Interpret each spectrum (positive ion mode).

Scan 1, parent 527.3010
strong (>30%): 169.087 [C9H13O3+] 205.086 [C12H13O3+] 209.082 [C11H13O4+] 223.097 [C12H15O4+] 403.176 [C22H27O7+]
medium (5-30%): 155.071 167.071 181.087 [C10H13O3+] 183.103 [C10H15O3+] 197.082 [C10H13O4+] 217.087 [C13H13O3+] 235.097 [C13H15O4+] 319.119 [C17H19O6+] 359.223 [C22H31O4+]
Likely formula C31H42O7 ([M+H]+, ion C31H43O7+). Estimated probability 0.99. Retention time: 9.4 min.

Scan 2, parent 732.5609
strong (>30%): 280.265 [C18H34NO+] 552.499 [C34H66NO4+] 553.503 570.510 [C34H68NO5+]
medium (5-30%): 245.227 [C18H29+] 262.255 [C18H32N+] 263.241 272.260 [C16H34NO2+] 281.267 298.274 [C18H36NO2+] 534.489 [C34H64NO3+] 535.492 554.505 571.514
Likely formula C40H77NO10 ([M+H]+, ion C40H78NO10+). Class: Sphingolipids. Estimated probability 0.99. Retention time: 9.7 min.

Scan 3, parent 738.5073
strong (>30%): 597.488 [C39H65O4+] 598.491
medium (5-30%): 263.236 599.495
weak (<5%): 95.088 109.100 121.102 135.117 261.222 304.264 306.280 335.258 337.273
Fragments are those of a phosphatidylethanolamine. Mass fits PE 36:5, C41H72NO8P, as [M+H]+. Retention time: 10.1 min.

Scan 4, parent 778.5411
strong (>30%): 184.074 [C5H15NO4P+] 337.275 [C21H37O3+]
medium (5-30%): 185.077 261.222 [C18H29O+] 335.259 [C21H35O3+] 338.278 597.489 615.497 [C39H67O5+] 778.538 [precursor]
weak (<5%): 95.085 263.235 336.262 598.491 616.499
[M+H]+ of PC 36:6, C44H76NO8P (rule-based lipid annotation). Retention time: 9.9 min.

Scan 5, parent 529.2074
strong (>30%): 169.050 [C8H9O4+] 169.087 [C9H13O3+] 181.050 [C9H9O4+] 181.087 [C10H13O3+] 361.128 [C19H21O7+]
medium (5-30%): 155.071 167.071 170.053 170.090 183.102 [C10H15O3+] 195.103 [C11H15O3+] 347.112 [C18H19O7+] 349.128 [C18H21O7+] 362.134
Likely formula C28H32O10 ([M+H]+, ion C28H33O10+). Estimated probability 0.98. Retention time: 9.2 min.

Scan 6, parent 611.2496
strong (>30%): 155.071 181.050 [C9H9O4+] 197.081 [C10H13O4+] 209.080 [C11H13O4+] 347.115 [C18H19O7+] 375.146 [C20H23O7+] 608.294
medium (5-30%): 167.071 169.050 [C8H9O4+] 193.051 [C10H9O4+] 221.083 [C12H13O4+] 249.111 [C14H17O4+] 277.145 [C16H21O4+] 363.145 [C19H23O7+]
Likely formula C33H38O11 ([M+H]+, ion C33H39O11+). Class: Organooxygen compounds. Estimated probability 0.96. Retention time: 9.5 min.

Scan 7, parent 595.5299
strong (>30%): 313.274 [C19H37O3+] 339.290 [C21H39O3+] 577.521 [C37H69O4+ (loss of H2O)]
medium (5-30%): 95.086 [C7H11+] 109.102 [C8H13+] 121.100 [C9H13+] 135.118 239.238 [C16H31O+] 265.252 [C18H33O+] 314.278 340.293 578.520 579.517
weak (<5%): 593.273
Best ion formula, uncertain: C37H71O5+. Retention time: 11.1 min.

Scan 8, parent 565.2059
strong (>30%): 399.142 [C20H24NaO7+]
medium (5-30%): 155.071 177.054 [C10H9O3+] 181.050 [C9H9O4+] 233.076 234.085 245.077 249.108 400.142 411.139 565.208 [precursor]
weak (<5%): 310.315 311.312 401.145
Likely formula C29H34O10 ([M+Na]+, ion C29H34NaO10+). This ion alone may not settle the call. Estimated probability 0.90. Retention time: 9.6 min.

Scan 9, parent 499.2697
strong (>30%): 155.071 191.071 [C11H11O3+] 209.082 [C11H13O4+] 375.145 [C20H23O7+]
medium (5-30%): 156.074 167.071 195.066 203.071 210.085 221.081 [C12H13O4+] 305.103 [C16H17O6+] 333.207 [C20H29O4+] 345.207 [C21H29O4+] 376.148
Level 3: C29H38O7 | [M+H]+ | CCc1oc(=O)c(Cc2c(O)c(CC=C(C)CCC=C(C)C)c(O)c(C(=O)C(C)C)c2O)c(O)c1C or isomer. Retention time: 8.9 min.

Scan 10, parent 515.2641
strong (>30%): 155.071 167.071 213.076 [C10H13O5+]
medium (5-30%): 81.070 [C6H9+] 137.133 [C10H17+] 153.056 [C8H9O3+] 156.074 195.066 [C10H11O4+] 207.067 [C11H11O4+] 214.080 217.050 [C12H9O4+] 225.076 [C11H13O5+] 321.097 [C16H17O7+] 379.141 [C19H23O8+]
Likely formula C29H38O8 ([M+H]+, ion C29H39O8+). Class: Prenol lipids. Estimated probability 0.91. Retention time: 8.7 min.

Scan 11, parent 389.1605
strong (>30%): 155.071 205.087 [C12H13O3+]
medium (5-30%): 135.080 [C9H11O+] 139.040 156.076 167.070 177.091 [C11H13O2+] 181.086 [C10H13O3+] 182.088 183.091 206.088 217.088 223.096 [C12H15O4+] 305.103 [C16H17O6+ (loss of C5H8O)]
Likely formula C21H24O7 ([M+H]+, ion C21H25O7+). Estimated probability 0.92. Retention time: 9.1 min.

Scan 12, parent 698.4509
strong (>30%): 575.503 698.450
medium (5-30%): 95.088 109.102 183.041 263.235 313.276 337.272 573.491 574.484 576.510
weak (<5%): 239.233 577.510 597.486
Unassigned. Retention time: 10.0 min.

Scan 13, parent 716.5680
strong (>30%): 536.504 [C34H66NO3+] 537.507
medium (5-30%): 264.269 [C18H34N+] 272.258 [C16H34NO2+] 282.280 [C18H36NO+] 518.497 [C34H64NO2+] 538.514 554.515 [C34H68NO4+] 555.520 575.503 [C37H67O4+]
weak (<5%): 247.243 283.284 300.289 [C18H38NO2+] 589.520
Likely formula C40H77NO9 ([M+H]+, ion C40H78NO9+). Class: Sphingolipids. Estimated probability 0.99. Retention time: 10.1 min.

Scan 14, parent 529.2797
strong (>30%): 155.071 167.071 227.093 [C11H15O5+]
medium (5-30%): 137.134 [C10H17+] 155.034 [C7H7O4+] 156.074 168.074 181.087 [C10H13O3+] 209.081 [C11H13O4+] 221.081 [C12H13O4+] 228.095 239.092 [C12H15O5+] 321.098 [C16H17O7+] 393.156 [C20H25O8+]
Likely formula C30H40O8 ([M+H]+, ion C30H41O8+). Estimated probability 0.97. Retention time: 9.0 min.

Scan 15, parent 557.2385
strong (>30%): 155.071 167.071 169.087 [C9H13O3+] 181.087 [C10H13O3+] 211.097 [C11H15O4+] 223.097 [C12H15O4+] 389.160 [C21H25O7+] 403.176 [C22H27O7+]
medium (5-30%): 197.081 [C10H13O4+] 205.087 [C12H13O3+] 212.101 305.103 [C16H17O6+] 377.160 [C20H25O7+] 391.175 [C21H27O7+]
Likely formula C30H36O10 ([M+H]+, ion C30H37O10+). Estimated probability 0.98. Retention time: 9.8 min.

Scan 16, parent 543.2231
strong (>30%): 155.071 167.071 211.097 [C11H15O4+] 223.097 [C12H15O4+] 389.160 [C21H25O7+]
medium (5-30%): 169.086 [C9H13O3+] 193.087 [C11H13O3+] 197.082 [C10H13O4+] 205.087 [C12H13O3+] 212.101 293.103 [C15H17O6+] 305.103 [C16H17O6+] 377.160 [C20H25O7+] 390.164
Likely formula C29H34O10 ([M+H]+, ion C29H35O10+). Estimated probability 0.97. Retention time: 9.6 min.
Possible structures for C29H34O10 [M+H]+ (probability): Italidipyrone, CCc1oc(=O)c(Cc2c(O)c(Cc3c(O)c(C)c(CC)oc3=O)c(O)c(C(=O)C(C)CC)c2O)c(O)c1C 0.49; none of these 0.51

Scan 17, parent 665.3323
strong (>30%): 155.071 167.071 209.081 [C11H13O4+] 291.197 [C18H27O3+] 305.103 [C16H17O6+] 375.145 [C20H23O7+] 429.229 [C25H33O6+]
medium (5-30%): 303.196 [C19H27O3+] 333.208 [C20H29O4+] 345.205 [C21H29O4+] 430.232 441.228 [C26H33O6+] 499.271 [C29H39O7+] 511.268 [C30H39O7+]
Likely formula C38H48O10 ([M+H]+, ion C38H49O10+). Estimated probability 0.94. Retention time: 8.5 min.

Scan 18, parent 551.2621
strong (>30%): 177.053 [C8H10NaO3+] 190.061 [C9H11NaO3+•] 247.059 [C11H12NaO5+] 248.065 [C11H13NaO5+•] 414.129 [C20H23NaO8+•] 415.133 467.207 533.253 [C30H38NaO7+ (loss of H2O)] 551.262 [precursor]
medium (5-30%): 260.067 367.190 385.199 [C21H30NaO5+] 397.200 534.256
Likely formula C30H40O8 ([M+Na]+, ion C30H40NaO8+). Estimated probability 0.97. Retention time: 9.0 min.

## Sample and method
Source given for the study: food metagenome
Acquired on: maXis
Study design: Untargeted LC-MS/MS foodomics survey of many different foods (plants, meats, fish, teas, nuts) extracted with ethanol. Each sample is a different food item, so the design is a catalogue of food types rather than an intervention.
Material: curry plant
Setting: food
Extract: ethanol
Food type: Curry_plant
Method: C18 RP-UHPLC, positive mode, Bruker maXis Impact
Study: GFOP - Food subset - Ion Identity Networking
MassIVE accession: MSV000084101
